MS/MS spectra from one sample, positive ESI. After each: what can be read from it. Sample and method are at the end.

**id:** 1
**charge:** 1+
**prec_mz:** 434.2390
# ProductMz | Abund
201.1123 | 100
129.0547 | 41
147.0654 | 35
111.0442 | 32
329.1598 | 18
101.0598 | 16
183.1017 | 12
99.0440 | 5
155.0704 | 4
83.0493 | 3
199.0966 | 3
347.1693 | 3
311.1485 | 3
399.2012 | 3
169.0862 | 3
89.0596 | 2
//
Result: Likely formula C20H32O9 ([M+NH4]+, ion C20H36NO9+). RT 7.7 min.
Peaks:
- m/z 99.0440 C5H7O2+
- m/z 101.0598 C5H9O2+
- m/z 111.0442 C6H7O2+
- m/z 147.0654 C6H11O4+
- m/z 155.0704 C8H11O3+
- m/z 183.1017 C10H15O3+
- m/z 201.1123 C10H17O4+
- m/z 329.1598 C16H25O7+

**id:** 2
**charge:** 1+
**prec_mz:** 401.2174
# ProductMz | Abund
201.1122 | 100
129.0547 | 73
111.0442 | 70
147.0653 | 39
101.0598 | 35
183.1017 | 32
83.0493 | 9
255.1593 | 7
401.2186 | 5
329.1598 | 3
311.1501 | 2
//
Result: The ion is C20H33O8+. Class: Carboxylic acids and derivatives. RT 7.8 min.
Peaks:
- m/z 83.0493 C5H7O+
- m/z 101.0598 C5H9O2+
- m/z 111.0442 C6H7O2+
- m/z 147.0653 C6H11O4+
- m/z 183.1017 C10H15O3+
- m/z 201.1122 C10H17O4+
- m/z 255.1593 C14H23O4+
- m/z 401.2186 precursor

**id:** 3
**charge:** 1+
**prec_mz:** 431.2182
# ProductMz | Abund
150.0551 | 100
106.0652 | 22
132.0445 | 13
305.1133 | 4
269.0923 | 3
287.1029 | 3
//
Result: Likely formula C23H30N2O6 ([M+H]+, ion C23H31N2O6+). Class: Benzene and substituted derivatives. RT 7.8 min.
Chance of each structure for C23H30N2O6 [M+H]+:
- 0.11 O=C(Nc1ccc(Cc2ccc(NC(=O)OCCCCO)cc2)cc1)OCCCCO
- 0.03 CC(C)(CO)OC(=O)Nc1ccc(Cc2ccc(NC(=O)OC(C)(C)CO)cc2)cc1 (in silico)
- 0.86 not listed
Peaks:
- m/z 106.0652 C7H8N+
- m/z 132.0445 C8H6NO+
- m/z 150.0551 C8H8NO2+

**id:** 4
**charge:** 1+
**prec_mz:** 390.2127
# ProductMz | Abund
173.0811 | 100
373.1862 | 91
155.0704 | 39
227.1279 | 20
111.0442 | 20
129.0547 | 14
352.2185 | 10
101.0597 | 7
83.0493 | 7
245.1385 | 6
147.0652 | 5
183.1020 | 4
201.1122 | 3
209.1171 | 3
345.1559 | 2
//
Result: Likely formula C18H28O8 ([M+NH4]+, ion C18H32NO8+). Class: Carboxylic acids and derivatives. RT 7.8 min.
Chance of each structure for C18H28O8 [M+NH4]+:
- 0.11 O=C1CCCCC(=O)OCCOC(=O)CCCCC(=O)OCCCCO1 (in silico)
- 0.89 not listed
Peaks:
- m/z 83.0493 C5H7O+
- m/z 101.0597 C5H9O2+
- m/z 111.0442 C6H7O2+
- m/z 147.0652 C6H11O4+
- m/z 155.0704 C8H11O3+
- m/z 173.0811 C8H13O4+
- m/z 227.1279 C12H19O4+
- m/z 245.1385 C12H21O5+
- m/z 373.1862 C18H29O8+ loss of NH3

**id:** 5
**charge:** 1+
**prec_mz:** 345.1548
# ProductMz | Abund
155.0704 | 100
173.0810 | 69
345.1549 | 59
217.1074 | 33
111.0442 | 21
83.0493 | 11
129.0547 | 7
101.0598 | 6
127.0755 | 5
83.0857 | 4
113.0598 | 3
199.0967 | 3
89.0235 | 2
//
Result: The ion is C16H25O8+. RT 7.8 min.
Peaks:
- m/z 83.0493 C5H7O+
- m/z 101.0598 C5H9O2+
- m/z 111.0442 C6H7O2+
- m/z 127.0755 C7H11O2+
- m/z 155.0704 C8H11O3+
- m/z 173.0810 C8H13O4+
- m/z 217.1074 C10H17O5+
- m/z 345.1549 precursor

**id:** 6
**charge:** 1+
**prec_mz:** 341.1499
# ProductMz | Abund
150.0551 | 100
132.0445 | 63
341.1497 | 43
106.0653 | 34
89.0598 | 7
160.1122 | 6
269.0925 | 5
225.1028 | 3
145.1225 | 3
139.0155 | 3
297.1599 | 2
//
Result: Likely formula C19H20N2O4 ([M+H]+, ion C19H21N2O4+). Class: Benzene and substituted derivatives. RT 7.8 min.
Peaks:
- m/z 106.0653 C7H8N+
- m/z 132.0445 C8H6NO+
- m/z 150.0551 C8H8NO2+
- m/z 160.1122 C11H14N+
- m/z 269.0925 C15H13N2O3+ loss of C4H8O
- m/z 341.1497 precursor

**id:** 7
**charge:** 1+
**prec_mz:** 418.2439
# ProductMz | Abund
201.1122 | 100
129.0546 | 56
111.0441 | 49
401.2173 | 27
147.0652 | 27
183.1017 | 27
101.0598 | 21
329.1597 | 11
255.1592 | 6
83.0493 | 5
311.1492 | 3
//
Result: Tentative: (AA-BD)2 cylic (C20H32O8, [M+NH4]+), O=C1CCCCC(=O)OCCCCOC(=O)CCCCC(=O)OCCCCO1, or a close isomer. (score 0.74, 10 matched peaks). RT 7.8 min.
Peaks:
- m/z 83.0493 C5H7O+
- m/z 101.0598 C5H9O2+
- m/z 111.0441 C6H7O2+
- m/z 147.0652 C6H11O4+
- m/z 183.1017 C10H15O3+
- m/z 201.1122 C10H17O4+
- m/z 255.1592 C14H23O4+
- m/z 401.2173 C20H33O8+ loss of NH3

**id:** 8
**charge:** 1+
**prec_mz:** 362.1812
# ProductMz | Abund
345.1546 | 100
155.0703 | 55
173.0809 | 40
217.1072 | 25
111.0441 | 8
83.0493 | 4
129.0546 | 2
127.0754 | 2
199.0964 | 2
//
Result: Likely formula C16H24O8 ([M+NH4]+, ion C16H28NO8+). Class: Carboxylic acids and derivatives. RT 7.8 min.
Chance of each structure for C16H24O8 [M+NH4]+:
- 0.44 1,4,11,14-tetraoxacycloicosane-5,10,15,20-tetrone, O=C1CCCCC(=O)OCCOC(=O)CCCCC(=O)OCCO1
- 0.03 1,6,11,16-tetraoxacycloicosane-2,5,12,15-tetrone, O=C1CCC(=O)OCCCCOC(=O)CCC(=O)OCCCCO1
- 0.53 not listed
Peaks:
- m/z 111.0441 C6H7O2+
- m/z 155.0703 C8H11O3+
- m/z 173.0809 C8H13O4+
- m/z 217.1072 C10H17O5+
- m/z 345.1546 C16H25O8+ loss of NH3

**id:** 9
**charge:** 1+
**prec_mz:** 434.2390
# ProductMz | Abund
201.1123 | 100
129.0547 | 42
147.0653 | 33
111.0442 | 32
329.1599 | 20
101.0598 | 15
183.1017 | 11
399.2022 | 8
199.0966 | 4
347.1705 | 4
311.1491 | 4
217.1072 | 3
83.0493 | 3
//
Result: Likely formula C20H32O9 ([M+NH4]+, ion C20H36NO9+). RT 7.8 min.
Peaks:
- m/z 101.0598 C5H9O2+
- m/z 111.0442 C6H7O2+
- m/z 147.0653 C6H11O4+
- m/z 183.1017 C10H15O3+
- m/z 199.0966 C10H15O4+
- m/z 201.1123 C10H17O4+
- m/z 329.1599 C16H25O7+
- m/z 399.2022 C20H31O8+ loss of H2O + NH3

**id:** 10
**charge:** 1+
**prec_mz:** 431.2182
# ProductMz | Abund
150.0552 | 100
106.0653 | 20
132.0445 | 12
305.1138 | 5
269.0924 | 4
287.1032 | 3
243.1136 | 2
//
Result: Likely formula C23H30N2O6 ([M+H]+, ion C23H31N2O6+). Class: Benzene and substituted derivatives. RT 7.9 min.
Chance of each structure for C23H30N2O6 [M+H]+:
- 0.11 O=C(Nc1ccc(Cc2ccc(NC(=O)OCCCCO)cc2)cc1)OCCCCO
- 0.03 CC(C)(CO)OC(=O)Nc1ccc(Cc2ccc(NC(=O)OC(C)(C)CO)cc2)cc1 (in silico)
- 0.86 not listed
Peaks:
- m/z 106.0653 C7H8N+
- m/z 132.0445 C8H6NO+
- m/z 150.0552 C8H8NO2+
- m/z 269.0924 C15H13N2O3+
- m/z 305.1138 C15H17N2O5+

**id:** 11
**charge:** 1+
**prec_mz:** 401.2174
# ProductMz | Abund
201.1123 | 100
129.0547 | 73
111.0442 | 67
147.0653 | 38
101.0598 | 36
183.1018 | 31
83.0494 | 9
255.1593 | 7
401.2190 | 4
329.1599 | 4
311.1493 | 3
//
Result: The ion is C20H33O8+. Class: Carboxylic acids and derivatives. RT 7.9 min.
Peaks:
- m/z 83.0494 C5H7O+
- m/z 101.0598 C5H9O2+
- m/z 111.0442 C6H7O2+
- m/z 147.0653 C6H11O4+
- m/z 183.1018 C10H15O3+
- m/z 201.1123 C10H17O4+
- m/z 255.1593 C14H23O4+
- m/z 401.2190 precursor

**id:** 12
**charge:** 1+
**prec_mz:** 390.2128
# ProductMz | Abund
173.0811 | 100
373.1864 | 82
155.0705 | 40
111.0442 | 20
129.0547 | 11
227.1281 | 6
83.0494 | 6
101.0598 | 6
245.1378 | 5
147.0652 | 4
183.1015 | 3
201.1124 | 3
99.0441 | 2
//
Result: Likely formula C18H28O8 ([M+NH4]+, ion C18H32NO8+). Class: Carboxylic acids and derivatives. RT 7.9 min.
Chance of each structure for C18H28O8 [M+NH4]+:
- 0.11 O=C1CCCCC(=O)OCCOC(=O)CCCCC(=O)OCCCCO1 (in silico)
- 0.89 not listed
Peaks:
- m/z 83.0494 C5H7O+
- m/z 101.0598 C5H9O2+
- m/z 111.0442 C6H7O2+
- m/z 147.0652 C6H11O4+
- m/z 155.0705 C8H11O3+
- m/z 173.0811 C8H13O4+
- m/z 227.1281 C12H19O4+
- m/z 245.1378 C12H21O5+
- m/z 373.1864 C18H29O8+ loss of NH3

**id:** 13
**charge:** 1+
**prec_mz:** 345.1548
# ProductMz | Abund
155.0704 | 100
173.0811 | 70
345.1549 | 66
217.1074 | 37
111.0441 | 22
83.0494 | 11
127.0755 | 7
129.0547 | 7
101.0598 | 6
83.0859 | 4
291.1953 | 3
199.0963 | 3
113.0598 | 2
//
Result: The ion is C16H25O8+. RT 7.9 min.
Peaks:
- m/z 83.0494 C5H7O+
- m/z 101.0598 C5H9O2+
- m/z 111.0441 C6H7O2+
- m/z 127.0755 C7H11O2+
- m/z 155.0704 C8H11O3+
- m/z 173.0811 C8H13O4+
- m/z 217.1074 C10H17O5+
- m/z 345.1549 precursor

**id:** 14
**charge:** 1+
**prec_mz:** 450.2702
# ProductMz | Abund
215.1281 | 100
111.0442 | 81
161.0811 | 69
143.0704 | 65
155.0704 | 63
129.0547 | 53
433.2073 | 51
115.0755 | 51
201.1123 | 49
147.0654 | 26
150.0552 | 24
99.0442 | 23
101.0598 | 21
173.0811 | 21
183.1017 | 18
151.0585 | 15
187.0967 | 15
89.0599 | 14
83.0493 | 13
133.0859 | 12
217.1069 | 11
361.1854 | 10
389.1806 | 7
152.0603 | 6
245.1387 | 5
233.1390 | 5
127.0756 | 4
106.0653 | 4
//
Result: The ion is C21H40NO9+. RT 7.9 min.
Peaks:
- m/z 83.0493 C5H7O+
- m/z 89.0599 C4H9O2+
- m/z 99.0442 C5H7O2+
- m/z 101.0598 C5H9O2+
- m/z 111.0442 C6H7O2+
- m/z 115.0755 C6H11O2+
- m/z 127.0756 C7H11O2+
- m/z 133.0859 C6H13O3+
- m/z 143.0704 C7H11O3+
- m/z 147.0654 C6H11O4+
- m/z 150.0552 C8H8NO2+
- m/z 155.0704 C8H11O3+
- m/z 161.0811 C7H13O4+
- m/z 173.0811 C8H13O4+
- m/z 183.1017 C10H15O3+
- m/z 187.0967 C9H15O4+
- m/z 201.1123 C10H17O4+
- m/z 215.1281 C11H19O4+
- m/z 217.1069 C10H17O5+
- m/z 233.1390 C11H21O5+
- m/z 245.1387 C12H21O5+
- m/z 361.1854 C17H29O8+ loss of C4H11NO

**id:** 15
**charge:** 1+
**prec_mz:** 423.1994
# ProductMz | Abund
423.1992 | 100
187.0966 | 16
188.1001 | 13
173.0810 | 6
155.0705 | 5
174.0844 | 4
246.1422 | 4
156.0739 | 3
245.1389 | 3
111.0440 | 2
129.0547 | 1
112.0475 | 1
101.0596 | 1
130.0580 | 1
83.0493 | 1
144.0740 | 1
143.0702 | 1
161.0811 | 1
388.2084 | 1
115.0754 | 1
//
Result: The ion is C20H32NaO8+. Another ion of the same compound would help confirm this. RT 7.9 min.
Peaks:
- m/z 83.0493 C5H7O+
- m/z 101.0596 C5H9O2+
- m/z 111.0440 C6H7O2+
- m/z 155.0705 C8H11O3+
- m/z 173.0810 C8H13O4+
- m/z 187.0966 C9H15O4+
- m/z 245.1389 C12H21O5+
- m/z 423.1992 precursor

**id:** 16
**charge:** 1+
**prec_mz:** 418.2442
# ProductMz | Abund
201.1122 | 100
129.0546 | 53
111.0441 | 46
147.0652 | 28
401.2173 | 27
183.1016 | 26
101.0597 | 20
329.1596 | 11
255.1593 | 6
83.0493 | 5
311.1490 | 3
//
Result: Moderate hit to (AA-BD)2 cylic, O=C1CCCCC(=O)OCCCCOC(=O)CCCCC(=O)OCCCCO1; C20H32O8 as [M+NH4]+. The formula is firmer than the structure. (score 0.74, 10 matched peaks). RT 7.9 min.
Peaks:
- m/z 83.0493 C5H7O+
- m/z 101.0597 C5H9O2+
- m/z 111.0441 C6H7O2+
- m/z 147.0652 C6H11O4+
- m/z 183.1016 C10H15O3+
- m/z 201.1122 C10H17O4+
- m/z 255.1593 C14H23O4+
- m/z 401.2173 C20H33O8+ loss of NH3

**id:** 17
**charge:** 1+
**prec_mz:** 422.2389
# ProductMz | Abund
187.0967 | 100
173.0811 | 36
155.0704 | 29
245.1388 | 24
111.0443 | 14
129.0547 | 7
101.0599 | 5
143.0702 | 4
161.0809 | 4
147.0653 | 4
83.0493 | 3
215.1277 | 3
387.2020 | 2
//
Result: Likely formula C19H32O9 ([M+NH4]+, ion C19H36NO9+). RT 7.9 min.
Peaks:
- m/z 101.0599 C5H9O2+
- m/z 111.0443 C6H7O2+
- m/z 143.0702 C7H11O3+
- m/z 155.0704 C8H11O3+
- m/z 173.0811 C8H13O4+
- m/z 187.0967 C9H15O4+
- m/z 245.1388 C12H21O5+

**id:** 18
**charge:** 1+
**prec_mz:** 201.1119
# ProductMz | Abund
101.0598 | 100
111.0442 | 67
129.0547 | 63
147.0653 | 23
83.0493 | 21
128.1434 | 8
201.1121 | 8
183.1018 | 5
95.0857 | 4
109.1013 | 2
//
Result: The ion is C10H17O4+. Possibly formed in the source. RT 7.9 min.
Peaks:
- m/z 83.0493 C5H7O+
- m/z 101.0598 C5H9O2+
- m/z 111.0442 C6H7O2+ loss of C4H10O2
- m/z 147.0653 C6H11O4+ loss of C4H6
- m/z 183.1018 C10H15O3+ loss of H2O
- m/z 201.1121 precursor

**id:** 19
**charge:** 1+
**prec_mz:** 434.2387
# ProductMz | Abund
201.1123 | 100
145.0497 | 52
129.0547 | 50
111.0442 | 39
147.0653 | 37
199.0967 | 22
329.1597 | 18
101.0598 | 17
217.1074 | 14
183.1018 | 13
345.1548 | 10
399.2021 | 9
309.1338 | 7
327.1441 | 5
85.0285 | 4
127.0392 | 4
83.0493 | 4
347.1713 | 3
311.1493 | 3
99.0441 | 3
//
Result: Likely formula C20H32O9 ([M+NH4]+, ion C20H36NO9+). RT 7.9 min.
Peaks:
- m/z 101.0598 C5H9O2+
- m/z 111.0442 C6H7O2+
- m/z 145.0497 C6H9O4+
- m/z 147.0653 C6H11O4+
- m/z 183.1018 C10H15O3+
- m/z 199.0967 C10H15O4+
- m/z 201.1123 C10H17O4+
- m/z 217.1074 C10H17O5+
- m/z 329.1597 C16H25O7+
- m/z 345.1548 C16H25O8+ loss of C4H11NO
- m/z 399.2021 C20H31O8+ loss of H2O + NH3

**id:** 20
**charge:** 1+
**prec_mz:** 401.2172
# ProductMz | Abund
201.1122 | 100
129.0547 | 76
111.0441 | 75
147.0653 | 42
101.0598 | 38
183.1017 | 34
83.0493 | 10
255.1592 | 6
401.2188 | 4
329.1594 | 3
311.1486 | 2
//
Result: The ion is C20H33O8+. Class: Carboxylic acids and derivatives. RT 8.0 min.
Peaks:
- m/z 83.0493 C5H7O+
- m/z 101.0598 C5H9O2+
- m/z 111.0441 C6H7O2+
- m/z 147.0653 C6H11O4+
- m/z 183.1017 C10H15O3+
- m/z 201.1122 C10H17O4+
- m/z 255.1592 C14H23O4+
- m/z 401.2188 precursor

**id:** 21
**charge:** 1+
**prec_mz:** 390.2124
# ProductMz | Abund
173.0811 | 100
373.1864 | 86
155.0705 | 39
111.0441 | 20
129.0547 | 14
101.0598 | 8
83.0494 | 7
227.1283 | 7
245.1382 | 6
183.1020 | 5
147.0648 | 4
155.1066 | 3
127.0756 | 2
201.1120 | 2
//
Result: Likely formula C18H28O8 ([M+NH4]+, ion C18H32NO8+). Class: Carboxylic acids and derivatives. RT 8.0 min.
Chance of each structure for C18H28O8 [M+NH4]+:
- 0.11 O=C1CCCCC(=O)OCCOC(=O)CCCCC(=O)OCCCCO1 (in silico)
- 0.89 not listed
Peaks:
- m/z 83.0494 C5H7O+
- m/z 101.0598 C5H9O2+
- m/z 111.0441 C6H7O2+
- m/z 155.0705 C8H11O3+
- m/z 173.0811 C8H13O4+
- m/z 183.1020 C10H15O3+
- m/z 227.1283 C12H19O4+
- m/z 245.1382 C12H21O5+
- m/z 373.1864 C18H29O8+ loss of NH3

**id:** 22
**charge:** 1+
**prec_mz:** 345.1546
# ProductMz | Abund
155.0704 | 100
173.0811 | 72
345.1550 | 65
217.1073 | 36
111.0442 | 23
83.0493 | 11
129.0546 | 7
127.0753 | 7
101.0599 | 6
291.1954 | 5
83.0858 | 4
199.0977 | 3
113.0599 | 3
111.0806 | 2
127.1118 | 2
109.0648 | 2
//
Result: The ion is C16H25O8+. RT 8.0 min.
Peaks:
- m/z 83.0493 C5H7O+
- m/z 101.0599 C5H9O2+
- m/z 111.0442 C6H7O2+
- m/z 127.0753 C7H11O2+
- m/z 155.0704 C8H11O3+
- m/z 173.0811 C8H13O4+
- m/z 217.1073 C10H17O5+
- m/z 345.1550 precursor

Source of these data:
Source given for the study: environmental samples
MS platform: Q Exactive
Study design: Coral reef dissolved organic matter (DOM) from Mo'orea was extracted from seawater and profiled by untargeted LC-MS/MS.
Method: Q Exactive LC-MS/MS, PPL extract
Setting: coral reef, Mo'orea
Material: seawater DOM (PPL extract)
Study: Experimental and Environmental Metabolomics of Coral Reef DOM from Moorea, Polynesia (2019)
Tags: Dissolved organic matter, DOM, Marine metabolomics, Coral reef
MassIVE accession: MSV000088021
